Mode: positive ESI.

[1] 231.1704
231.1693|100% <C11H23N2O3+ precursor>; 86.0963|39% <C5H12N+>; 132.1016|38% <C6H14NO2+ loss of C5H9NO>; 185.1644|16% <C10H21N2O+ loss of CH2O2>
158.0947|12%; 142.1222|11% <C8H16NO+ loss of C3H7NO2>; 214.0855|9%; 213.1942|9%
114.0664|4%; 188.0685|4%; 130.0626|3%; 159.1464|3%
118.0858|3% <C5H12NO2+>; 171.0755|3%
Best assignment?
Likely formula C11H22N2O3 ([M+H]+, ion C11H23N2O3+). Likely class: Carboxylic acids and derivatives. Elutes at 0.5 min.

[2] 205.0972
188.0700|100% <C11H10NO2+ loss of NH3>; 146.0593|43% <C9H8NO+ loss of C2H5NO>; 118.0650|31% <C8H8N+ (piece *c1c[nH]c2ccccc12)>; 144.0823|13%
159.0914|10% <C10H11N2+ tryptophan immonium>; 132.0822|8%; 142.0649|8% <C10H8N+ loss of CH5NO2>; 205.0959|7% <C11H13N2O2+ precursor>
189.0749|7%; 143.0706|5%; 117.0724|5%; 158.1178|4%
114.0628|4%; 115.0529|4%
Annotation?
[M+H]+, C11H12N2O2, NC(Cc1c[nH]c2ccccc12)C(=O)O, Tryptophan [level 2] Stereochemistry is not determined. Elutes at 0.5 min.

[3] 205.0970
188.0704|100% <C11H10NO2+ loss of NH3>; 146.0590|51% <C9H8NO+ loss of C2H5NO>; 118.0648|42% <C8H8N+ (piece *c1c[nH]c2ccccc12)>; 144.0801|17% <C10H10N+ loss of CH3NO2>
143.0739|16% <C10H9N+•>; 130.0651|14% <C9H8N+ indolylmethyl (quinolinium)>; 142.0650|12% <C10H8N+ loss of CH5NO2>; 159.0911|9% <C10H11N2+ tryptophan immonium>
115.0542|9% <C9H7+ loss of C2H6N2O2>; 117.0584|8%; 205.0955|8% <C11H13N2O2+ precursor>; 170.0630|7%
132.0855|5%; 189.0721|5%
Which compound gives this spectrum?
[M+H]+, C11H12N2O2, OC(=O)C(N)Cc1c[nH]c2ccccc12, Tryptophan [level 2] A positional isomer or stereoisomer could give the same spectrum. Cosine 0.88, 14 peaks. Elutes at 0.6 min.

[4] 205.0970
188.0702|100% <C11H10NO2+ loss of NH3>; 146.0593|37% <C9H8NO+ loss of C2H5NO>; 118.0658|26% <C8H8N+ (piece *c1c[nH]c2ccccc12)>; 144.0815|13% <C10H10N+ loss of CH3NO2>
143.0713|12%; 170.0592|8% <C11H8NO+ loss of H2O + NH3>; 205.0961|8% <C11H13N2O2+ precursor>; 159.0892|7%
132.0809|6% <C9H10N+ (piece *Cc1c[nH]c2ccccc12)>; 117.0550|6%; 115.0540|5% <C9H7+ loss of C2H6N2O2>; 142.0640|4%
130.0647|4% <C9H8N+ indolylmethyl (quinolinium)>; 147.0637|2%
Best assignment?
Tryptophan, C11H12N2O2, [M+H]+, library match (level 2). SMILES NC(Cc1c[nH]c2ccccc12)C(=O)O. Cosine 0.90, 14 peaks. Elutes at 0.6 min.

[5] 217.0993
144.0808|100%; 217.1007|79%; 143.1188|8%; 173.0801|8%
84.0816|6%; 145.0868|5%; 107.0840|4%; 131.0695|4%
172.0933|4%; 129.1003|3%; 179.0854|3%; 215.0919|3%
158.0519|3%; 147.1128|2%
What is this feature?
No confident match or formula. Elutes at 0.9 min.

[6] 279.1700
120.0810|100% <C8H10N+>; 279.1719|20% <C15H23N2O3+ precursor>; 86.0961|18% <C5H12N+>; 103.0551|11% <C8H7+>
107.0494|6% <C7H7O+>; 150.0554|6% <C8H8NO2+>; 178.0847|6%; 214.0890|6%
233.1662|6%; 155.1013|6%; 216.1020|5% <C13H14NO2+ loss of C2H9NO>; 257.0622|5%
76.0267|4%; 121.0872|4%
Annotation?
Likely formula C15H22N2O3 ([M+H]+, ion C15H23N2O3+). Elutes at 0.9 min.
Chance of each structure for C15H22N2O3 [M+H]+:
H-Phe-Leu-OH, CC(C)CC(NC(=O)C(N)Cc1ccccc1)C(=O)O: 0.21
Phenylalanylisoleucine, CCC(C)C(NC(=O)C(N)Cc1ccccc1)C(=O)O: 0.05
not listed: 0.74

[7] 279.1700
120.0810|100% <C8H10N+>; 86.0957|27% <C5H12N+>; 121.0815|11%; 279.1695|9% <C15H23N2O3+ precursor>
166.0890|6%; 201.0454|6%; 103.0536|6% <C8H7+>; 163.0434|5%
132.0983|5%; 146.0604|5% <C9H8NO+>; 175.0791|5%; 84.0820|5%
85.0588|5%; 97.0283|5% <C5H5O2+>
Which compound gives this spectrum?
Likely formula C15H22N2O3 ([M+H]+, ion C15H23N2O3+). Elutes at 1.0 min.

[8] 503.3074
89.0598|100% <C4H9O2+ (piece *CCOCCO)>; 133.0858|95% <C6H13O3+ (piece *CCOCCOCCO)>; 177.1110|57%; 265.1057|12%
503.3055|10% <C22H47O12+ precursor>; 134.0903|10%; 221.1369|9%; 255.0282|8%
225.1192|7%; 257.0867|7% <C8H17O9+>; 144.0777|7%; 152.1095|5%
178.1227|5%; 267.1216|5% <C14H19O5+>
Which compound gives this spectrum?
C22H46O12, seen as [M+H]+; assigned to undecaethylene glycol, OCCOCCOCCOCCOCCOCCOCCOCCOCCOCCOCCO. Likely class: Organooxygen compounds. Elutes at 1.2 min.
Chance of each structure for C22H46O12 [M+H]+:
undecaethylene glycol, OCCOCCOCCOCCOCCOCCOCCOCCOCCOCCOCCO: 0.91
not listed: 0.09

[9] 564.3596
547.3338|100% <C24H51O13+ loss of NH3>; 133.0863|96% <C6H13O3+ (piece *CCOCCOCCO)>; 89.0599|63% <C4H9O2+ (piece *CCOCCO)>; 177.1110|59%
564.3607|47% <C24H54NO13+ precursor>; 221.1390|24% <C10H21O5+ (piece *CCOCCOCCOCCOCCO)>; 548.3361|16%; 327.2001|14% <C14H31O8+ (piece *OCCOCCOCCOCCOCCOCCOCCO)>
120.0784|12%; 283.1684|11% <C19H23O2+>; 239.1451|9%; 371.2249|7%
397.2454|7%; 265.1609|7%
Best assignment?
C24H50O13, seen as [M+NH4]+; assigned to dodecaethylene glycol, OCCOCCOCCOCCOCCOCCOCCOCCOCCOCCOCCOCCO. Elutes at 1.7 min.
Chance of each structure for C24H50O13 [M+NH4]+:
dodecaethylene glycol, OCCOCCOCCOCCOCCOCCOCCOCCOCCOCCOCCOCCO: 0.94
not listed: 0.06

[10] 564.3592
133.0857|100% <C6H13O3+ (piece *CCOCCOCCO)>; 547.3328|87% <C24H51O13+ loss of NH3>; 89.0592|80% <C4H9O2+ (piece *CCOCCO)>; 177.1122|61% <C8H17O4+ (piece *CCOCCOCCOCCO)>
548.3315|35%; 564.3561|27% <C24H54NO13+ precursor>; 221.1400|18% <C13H19NO2+•>; 222.1433|11%
229.1060|10% <C11H17O5+>; 283.1712|9%; 135.0934|9%; 309.1970|9%
265.1651|9% <C12H25O6+ (piece *CCOCCOCCOCCOCCOCCO)>; 136.0775|8%
What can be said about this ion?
C24H50O13, seen as [M+NH4]+; assigned to dodecaethylene glycol, OCCOCCOCCOCCOCCOCCOCCOCCOCCOCCOCCOCCO. Elutes at 1.7 min.
Chance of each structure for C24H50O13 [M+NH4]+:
dodecaethylene glycol, OCCOCCOCCOCCOCCOCCOCCOCCOCCOCCOCCOCCO: 0.93
not listed: 0.07

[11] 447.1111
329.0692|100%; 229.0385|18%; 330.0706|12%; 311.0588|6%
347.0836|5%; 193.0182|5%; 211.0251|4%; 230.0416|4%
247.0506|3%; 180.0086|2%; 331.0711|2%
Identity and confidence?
Not annotated. Elutes at 1.8 min.

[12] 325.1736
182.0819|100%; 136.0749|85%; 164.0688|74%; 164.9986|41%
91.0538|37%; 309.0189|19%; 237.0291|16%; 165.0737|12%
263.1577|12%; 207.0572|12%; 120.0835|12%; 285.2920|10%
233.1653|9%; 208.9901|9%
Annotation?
No annotation. Elutes at 1.8 min.

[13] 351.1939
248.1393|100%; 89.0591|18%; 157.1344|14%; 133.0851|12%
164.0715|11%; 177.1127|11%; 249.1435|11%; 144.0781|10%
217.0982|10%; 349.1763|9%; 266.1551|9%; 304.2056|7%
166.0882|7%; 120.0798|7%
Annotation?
Unknown. Elutes at 2.4 min.

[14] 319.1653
166.0861|100% <C9H12NO2+>; 194.0804|84% <C10H12NO3+>; 148.0750|74% <C9H10NO+>; 301.1536|44% <C17H21N2O3+ loss of H2O>
273.1591|42% <C16H21N2O2+ loss of CH2O2>; 291.1700|30% <C16H23N2O3+ loss of CO>; 133.0641|22% <C9H9O+>; 319.1637|21%
304.1159|20%; 134.0606|20% <C8H8NO+>; 180.0638|15%; 195.0864|14%
176.0695|14%; 105.0697|13% <C8H9+>
Annotation?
Likely formula C17H22N2O4 ([M+H]+, ion C17H23N2O4+). Elutes at 2.6 min.

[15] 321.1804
168.1021|100% <C9H14NO2+>; 303.1694|63% <C17H23N2O3+ loss of H2O>; 150.0912|58% <C9H12NO+>; 178.0864|56% <C10H12NO2+>
196.0959|54% <C10H14NO3+>; 166.0861|42% <C9H12NO2+>; 321.1796|40% <C17H25N2O4+ precursor>; 148.0751|39% <C9H10NO+>
126.0914|38% <C7H12NO+>; 293.1846|38%; 136.0749|37% <C8H10NO+>; 194.0808|36% <C10H12NO3+>
108.0806|35% <C7H10N+>; 275.1741|33%
Annotation?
Ion formula C17H25N2O4+; adduct and structure open. Elutes at 2.7 min.

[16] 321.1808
168.1015|100% <C9H14NO2+>; 303.1702|66% <C17H23N2O3+ loss of H2O>; 178.0860|60% <C10H12NO2+>; 150.0913|59% <C9H12NO+>
196.0965|56% <C10H14NO3+>; 136.0758|46% <C8H10NO+>; 293.1859|37% <C16H25N2O3+ loss of CO>; 275.1749|36% <C16H23N2O2+ loss of CH2O2>
108.0806|34% <C7H10N+>; 321.1812|33% <C17H25N2O4+ precursor>; 126.0911|32% <C7H12NO+>; 166.0861|14% <C9H12NO2+>
148.0758|14% <C9H10NO+>; 83.0854|13% <C6H11+>
Annotation?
Ion formula C17H25N2O4+; adduct and structure open. Elutes at 2.7 min.

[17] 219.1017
219.1007|100% <C13H15O3+ precursor>; 173.0954|64% <C12H13O+ loss of CH2O2>; 145.1014|36% <C11H13+ loss of C2H2O3>; 155.0864|32% <C12H11+ loss of CH2O2 + H2O>
163.0766|16%; 191.1057|15% <C12H15O2+ loss of CO>; 115.0542|13% <C9H7+>; 107.0483|12% <C7H7O+>
117.0711|11%; 145.0661|7%; 143.0863|7% <C11H11+ loss of C2H4O3>; 119.0850|6% <C9H11+>
120.0832|6%; 130.0877|6%
Identity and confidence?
Ion formula C13H15O3+; adduct and structure open. Elutes at 2.8 min.
Chance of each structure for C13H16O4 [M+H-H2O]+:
Ibuprofen carboxy acid, CC(Cc1ccc(C(C)C(=O)O)cc1)C(=O)O: 0.26
not listed: 0.74

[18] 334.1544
130.0650|100% <C9H8N+>; 144.0803|34% <C10H10N+>; 131.0684|10%; 257.1073|10%
217.0970|9% <C12H13N2O2+>; 188.0726|6%; 205.0979|5% <C11H13N2O2+>; 256.0979|5%
146.0626|4%; 259.1252|4%; 258.1141|3%; 332.1644|3%
115.0549|3%; 145.0848|3%
Best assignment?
Level 3: C20H19N3O2 | [M+H]+ | O=C(O)C(Cc1c[nH]c2ccccc12)NCc1c[nH]c2ccccc12 or isomer. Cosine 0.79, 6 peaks. Elutes at 2.8 min.

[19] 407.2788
353.2473|100% <C24H33O2+ loss of 3 H2O>; 371.2574|74% <C24H35O3+ loss of 2 H2O>; 389.2687|30% <C24H37O4+ loss of H2O>; 354.2510|25%
335.2349|19%; 325.2524|18% <C23H33O+ loss of CH6O4>; 307.2413|17% <C23H31+>; 145.1013|16% <C11H13+>
243.1375|14%; 372.2616|12%; 147.1165|11% <C11H15+>; 197.1319|9% <C15H17+>
213.1627|9%; 159.1156|8%
Which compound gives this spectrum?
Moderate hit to 3-alpha-7-beta-12-keto, CC(CCC(=O)O)C1CCC2C3C(O)CC4CC(O)CCC4(C)C3CC(=O)C12C; C24H38O5 as [M+H]+. The formula is firmer than the structure. Elutes at 2.9 min.

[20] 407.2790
353.2466|100% <C24H33O2+ loss of 3 H2O>; 371.2567|48% <C24H35O3+ loss of 2 H2O>; 389.2676|26% <C24H37O4+ loss of H2O>; 335.2353|23%
369.2434|22%; 354.2508|20%; 307.2415|19% <C23H31+>; 323.2358|19%
325.2528|18% <C23H33O+ loss of CH6O4>; 387.2545|14%; 243.1357|12%; 145.1007|11% <C11H13+>
197.1312|11%; 372.2604|10%
Best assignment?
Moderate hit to 3-alpha-7-beta-12-keto, CC(CCC(=O)O)C1CCC2C3C(O)CC4CC(O)CCC4(C)C3CC(=O)C12C; C24H38O5 as [M+H]+. The formula is firmer than the structure. Elutes at 2.9 min.

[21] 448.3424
430.3314|100% <C27H44NO3+ loss of H2O>; 431.3339|21%; 428.3153|13%; 128.0708|11% <C6H10NO2+>
375.2507|4%; 432.3350|4%; 429.3188|3%; 161.1319|3%
255.2098|2%; 413.3089|2%; 100.0754|2%
Identity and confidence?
Ion formula C27H46NO4+; adduct and structure open. Elutes at 3.0 min.

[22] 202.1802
202.1802|100% <C11H24NO2+ precursor>; 174.1854|58% <C10H24NO+ loss of CO>; 184.1682|22%; 83.0841|6%
185.1744|5%; 108.0780|5%; 126.0906|4%; 165.1304|4%
156.1713|4%; 157.0851|4%; 116.0709|4% <C5H10NO2+ loss of C6H14>; 147.1191|4%
200.1181|4%; 163.0570|4%
Annotation?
Ion formula C11H24NO2+; adduct and structure open. Elutes at 3.1 min.
Chance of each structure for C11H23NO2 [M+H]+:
11-aminoundecanoicacid, NCCCCCCCCCCC(=O)O: 0.10
not listed: 0.90

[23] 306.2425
306.2427|100% <C19H32NO2+ precursor>; 80.0495|17% <C5H6N+>; 180.1035|2%; 81.0706|2% <C6H9+>
95.0823|1%; 227.1646|1%; 97.1019|1% <C7H13+>; 97.0658|1%
121.1005|1% <C9H13+>; 119.0861|1%; 236.1373|1%; 137.1362|1%
126.0912|1%; 279.1935|1%
What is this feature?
Ion formula C19H32NO2+; adduct and structure open. Elutes at 3.2 min.

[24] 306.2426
306.2425|100% <C19H32NO2+ precursor>; 80.0498|29% <C5H6N+>; 111.1180|3%; 180.0996|2%
110.0736|2%; 147.1150|2%; 258.2383|2%; 97.0652|1% <C6H9O+>
121.0916|1%; 150.0707|1%; 276.2245|1%; 84.0446|1% <C4H6NO+>
141.1315|1%; 95.0147|1%
What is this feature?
Ion formula C19H32NO2+; adduct and structure open. Elutes at 3.2 min.

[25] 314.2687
114.1278|100% <C7H16N+>; 295.2236|28%; 314.2664|16% <C18H36NO3+ precursor>; 277.2132|13%
141.1280|10% <C9H17O+>; 99.0803|9% <C6H11O+>; 169.1214|8% <C10H17O2+>; 115.1304|8%
121.1008|6% <C9H13+>; 97.1008|4%; 278.2195|4%; 200.1597|3%
95.0866|3%; 127.1124|3%
What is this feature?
Ion formula C18H36NO3+; adduct and structure open. Elutes at 3.2 min.

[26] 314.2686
114.1276|100% <C7H16N+>; 295.2294|27%; 314.2679|16% <C18H36NO3+ precursor>; 141.1298|11%
277.2142|9%; 169.1248|8%; 128.1414|7%; 168.1380|7% <C10H18NO+>
99.0821|6%; 186.1488|6% <C10H20NO2+>; 131.0845|5% <C10H11+>; 115.1321|4%
109.1002|4%; 189.1075|4%
Which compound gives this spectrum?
Ion formula C18H36NO3+; adduct and structure open. Elutes at 3.2 min.

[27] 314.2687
186.1483|100% <C10H20NO2+>; 128.1427|98% <C8H18N+>; 314.2672|42% <C18H36NO3+ precursor>; 114.1293|28%
168.1349|28%; 295.2278|24%; 187.1475|23%; 81.0710|16%
131.0497|15%; 99.0820|14%; 169.1259|12%; 279.2398|12%
107.0878|12%; 182.1196|11%
Identity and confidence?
Ion formula C18H36NO3+; adduct and structure open. Elutes at 3.3 min.

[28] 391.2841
327.2681|100% <C23H35O+ loss of CH2O2 + H2O>; 373.2714|82%; 355.2621|62% <C24H35O2+ loss of 2 H2O>; 389.2692|49%
215.1779|43%; 371.2582|30%; 147.1163|20% <C11H15+>; 328.2711|19%
149.1323|19% <C11H17+>; 119.0855|18% <C9H11+>; 337.2523|18% <C24H33O+ loss of 3 H2O>; 133.1005|18% <C10H13+>
161.1321|17% <C12H17+>; 374.2779|16%
What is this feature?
Ion formula C24H39O4+; adduct and structure open. Likely class: Steroids and steroid derivatives. Elutes at 3.5 min.

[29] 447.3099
429.2986|100% <C27H41O4+ loss of H2O>; 430.3035|23%; 286.1914|21%; 411.2873|17%
412.2926|6%; 109.1033|6%; 174.1037|5%; 431.3086|5%
145.1014|5% <C11H13+>; 119.0865|4%; 131.0856|4% <C10H11+>; 133.1018|4% <C10H13+>
157.1007|4% <C12H13+>; 147.1172|4% <C11H15+>
What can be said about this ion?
Ion formula C27H43O5+; adduct and structure open. Likely class: Steroids and steroid derivatives. Elutes at 3.5 min.

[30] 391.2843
355.2632|100% <C24H35O2+ loss of 2 H2O>; 373.2726|95% <C24H37O3+ loss of H2O>; 327.2674|42% <C23H35O+ loss of CH2O2 + H2O>; 149.1324|28% <C11H17+>
374.2758|19%; 159.1165|18% <C12H15+>; 356.2649|17%; 337.2513|13% <C24H33O+ loss of 3 H2O>
215.1797|13% <C16H23+>; 391.2817|13% <C24H39O4+ precursor>; 147.1161|11% <C11H15+>; 389.2692|11%
161.1325|9% <C12H17+>; 371.2591|9%
What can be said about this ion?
Ion formula C24H39O4+; adduct and structure open. Likely class: Steroids and steroid derivatives. Elutes at 3.5 min.

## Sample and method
Source: Homo sapiens
Instrument: maXis
Extract: 90% ethanol
Material: feces (swab extract)
Method: RP C18 LC-MS/MS positive, maXis qTOF
Data set: AMG 500 antibiotics 09222016
Keywords: Fecal, American Gut, antibiotic
